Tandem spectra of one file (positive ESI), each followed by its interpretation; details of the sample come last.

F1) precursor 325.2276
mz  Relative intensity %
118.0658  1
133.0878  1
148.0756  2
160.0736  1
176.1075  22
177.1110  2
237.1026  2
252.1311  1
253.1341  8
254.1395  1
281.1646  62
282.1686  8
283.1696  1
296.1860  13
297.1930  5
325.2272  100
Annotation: The ion is C21H29N2O+. Likely class: Benzene and substituted derivatives. Retention time: 7.3 min.
Annotated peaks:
  325.2272 C21H29N2O+ precursor
  281.1646 C18H21N2O+ (loss of C3H8)
  253.1341 C16H17N2O+ (loss of C5H12)
  176.1075 C11H14NO+

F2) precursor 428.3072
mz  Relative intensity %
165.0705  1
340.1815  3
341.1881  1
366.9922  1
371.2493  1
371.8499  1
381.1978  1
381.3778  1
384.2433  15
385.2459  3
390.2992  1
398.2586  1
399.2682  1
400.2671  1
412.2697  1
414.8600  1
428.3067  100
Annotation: The ion is C29H38N3+. Retention time: 7.7 min.
Chance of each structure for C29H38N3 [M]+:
  CCNc1ccc(C(=C2C=CC(=[N+](CC)CC)C=C2)c2ccc(N(CC)CC)cc2)cc1, p=0.07
  CCN(CC)c1ccc(C(=C2C=CC(=[N+](C)C)C=C2)c2ccc(N(CC)CC)cc2)cc1, p=0.06
  not listed, p=0.87
Annotated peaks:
  428.3067 C29H38N3+ precursor
  398.2586 C27H32N3+ (loss of C2H6)
  384.2433 C26H30N3+ (loss of C3H8)
  165.0705 C13H9+

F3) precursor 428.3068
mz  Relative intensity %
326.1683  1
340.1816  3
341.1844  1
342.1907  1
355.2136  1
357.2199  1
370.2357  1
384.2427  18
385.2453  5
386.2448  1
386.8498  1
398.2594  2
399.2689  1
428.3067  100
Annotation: The ion is C29H38N3+. Retention time: 7.7 min.
Chance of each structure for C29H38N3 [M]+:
  CCNc1ccc(C(=C2C=CC(=[N+](CC)CC)C=C2)c2ccc(N(CC)CC)cc2)cc1, p=0.07
  CCN(CC)c1ccc(C(=C2C=CC(=[N+](C)C)C=C2)c2ccc(N(CC)CC)cc2)cc1, p=0.06
  not listed, p=0.87
Annotated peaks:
  428.3067 C29H38N3+ precursor
  398.2594 C27H32N3+ (loss of C2H6)
  384.2427 C26H30N3+ (loss of C3H8)

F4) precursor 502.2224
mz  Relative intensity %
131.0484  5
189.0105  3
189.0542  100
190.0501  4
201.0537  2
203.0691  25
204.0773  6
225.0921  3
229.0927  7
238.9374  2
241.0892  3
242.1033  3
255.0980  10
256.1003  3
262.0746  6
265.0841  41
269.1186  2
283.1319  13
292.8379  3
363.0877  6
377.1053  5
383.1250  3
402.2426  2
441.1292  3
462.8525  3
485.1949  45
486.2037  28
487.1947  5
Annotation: Likely formula C30H28O6 ([M+NH4]+, ion C30H32NO6+). Likely class: Coumarins and derivatives. Retention time: 7.8 min.
Annotated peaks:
  486.2037 C30H30O6+•
  485.1949 C30H29O6+ (loss of NH3)
  283.1319 C18H19O3+
  203.0691 C12H11O3+
  189.0542 C11H9O3+
  131.0484 C9H7O+

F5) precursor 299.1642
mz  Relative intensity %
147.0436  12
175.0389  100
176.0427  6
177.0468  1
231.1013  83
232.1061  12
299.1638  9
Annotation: Likely formula C19H22O3 ([M+H]+, ion C19H23O3+). Likely class: Coumarins and derivatives. Retention time: 8.2 min.
Chance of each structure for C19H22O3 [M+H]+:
  8-(3',3'-dimethylallyl)-7-(3',3'-dimethylallyloxy)coumarin, CC(C)=CCOc1ccc2ccc(=O)oc2c1CC=C(C)C, p=0.31
  7-(3-methylbut-2-enoxy)-6-(3-methylbut-2-enyl)chromen-2-one, CC(C)=CCOc1cc2oc(=O)ccc2cc1CC=C(C)C, p=0.04
  not listed, p=0.65
Annotated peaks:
  299.1638 C19H23O3+ precursor
  231.1013 C14H15O3+ (loss of C5H8)
  175.0389 C10H7O3+
  147.0436 C9H7O2+

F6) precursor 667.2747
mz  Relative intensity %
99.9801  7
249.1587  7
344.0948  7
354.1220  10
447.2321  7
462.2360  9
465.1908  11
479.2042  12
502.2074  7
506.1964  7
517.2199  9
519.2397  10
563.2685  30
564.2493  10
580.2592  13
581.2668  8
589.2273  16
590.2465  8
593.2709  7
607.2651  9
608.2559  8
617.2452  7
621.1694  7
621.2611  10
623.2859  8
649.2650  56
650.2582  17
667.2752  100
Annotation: Formula only (level 4): C36H33F3N8O2, [M+H]+. Retention time: 9.9 min.
Annotated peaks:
  667.2752 C36H34F3N8O2+ precursor
  649.2650 C36H32F3N8O+ (loss of H2O)
  623.2859 C35H34F3N8+ (loss of CO2)
  617.2452 C36H31F2N6O2+ (loss of H3FN2)
  608.2559 C34H32F2N7O2+ (loss of C2H2FN)
  607.2651 C35H32F3N7+•
  589.2273 C30H28F3N8O2+ (loss of C6H6)
  581.2668 C36H33N6O2+ (loss of HF3N2)
  580.2592 C36H32N6O2+•
  519.2397 C30H28FN8+
  506.1964 C33H24N5O+
  502.2074 C33H26F2N3+

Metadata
Organism or sample type: Citrus sinensis
Acquired on: maXis 4G
Preparation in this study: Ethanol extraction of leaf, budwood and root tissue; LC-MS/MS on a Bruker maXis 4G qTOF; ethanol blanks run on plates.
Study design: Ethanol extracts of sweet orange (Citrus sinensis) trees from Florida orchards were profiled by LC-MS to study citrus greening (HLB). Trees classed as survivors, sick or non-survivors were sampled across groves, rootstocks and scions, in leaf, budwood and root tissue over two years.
Sample metadata: material: Leaf; extract: ethanol; strain: Hamlin scion
Title: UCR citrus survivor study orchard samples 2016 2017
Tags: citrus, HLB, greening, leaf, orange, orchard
